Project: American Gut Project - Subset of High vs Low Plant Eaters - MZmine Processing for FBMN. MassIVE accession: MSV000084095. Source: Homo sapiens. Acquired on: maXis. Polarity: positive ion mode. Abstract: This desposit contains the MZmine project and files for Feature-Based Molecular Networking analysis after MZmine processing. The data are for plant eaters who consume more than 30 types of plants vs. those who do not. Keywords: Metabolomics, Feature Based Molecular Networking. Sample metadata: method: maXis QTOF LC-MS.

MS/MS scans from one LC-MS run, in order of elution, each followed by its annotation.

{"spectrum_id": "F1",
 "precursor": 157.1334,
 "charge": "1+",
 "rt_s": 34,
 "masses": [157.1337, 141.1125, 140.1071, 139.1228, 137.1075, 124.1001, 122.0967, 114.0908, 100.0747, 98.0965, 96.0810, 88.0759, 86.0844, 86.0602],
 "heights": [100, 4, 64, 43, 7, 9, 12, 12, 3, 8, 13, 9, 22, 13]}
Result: Ion formula C8H17N2O+; adduct and structure open.
Assigned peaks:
  157.1337 C8H17N2O+ (precursor)
  140.1071 C8H14NO+ loss of NH3
  139.1228 C8H15N2+ loss of H2O
  122.0967 C8H12N+ loss of H2O + NH3
  114.0908 C6H12NO+ loss of C2H5N
  98.0965 C6H12N+ loss of C2H5NO
  96.0810 C6H10N+ loss of C2H7NO
  88.0759 C4H10NO+ loss of C4H7N
  86.0602 C4H8NO+ loss of C4H9N

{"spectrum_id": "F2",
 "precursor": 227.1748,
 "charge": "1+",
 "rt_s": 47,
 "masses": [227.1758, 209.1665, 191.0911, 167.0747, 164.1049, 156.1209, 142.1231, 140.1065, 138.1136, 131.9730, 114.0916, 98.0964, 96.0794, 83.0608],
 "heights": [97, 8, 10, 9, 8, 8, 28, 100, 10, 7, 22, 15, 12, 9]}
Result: Ion formula C12H23N2O2+; adduct and structure open.
Assigned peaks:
  227.1758 C12H23N2O2+ (precursor)
  142.1231 C8H16NO+ loss of C4H7NO
  140.1065 C8H14NO+ loss of C4H9NO
  114.0916 C6H12NO+
  98.0964 C6H12N+
  83.0608 C4H7N2+

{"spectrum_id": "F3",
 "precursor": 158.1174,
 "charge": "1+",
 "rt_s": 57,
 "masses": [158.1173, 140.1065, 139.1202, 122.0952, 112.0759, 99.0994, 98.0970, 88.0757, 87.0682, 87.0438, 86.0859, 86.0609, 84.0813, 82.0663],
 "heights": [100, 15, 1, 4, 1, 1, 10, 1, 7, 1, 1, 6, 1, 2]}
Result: Likely formula C8H15NO2 ([M+H]+, ion C8H16NO2+).
Assigned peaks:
  158.1173 C8H16NO2+ (precursor)
  140.1065 C8H14NO+ loss of H2O
  98.0970 C6H12N+ loss of C2H4O2
  88.0757 C4H10NO+ loss of C4H6O
  86.0609 C4H8NO+ loss of C4H8O
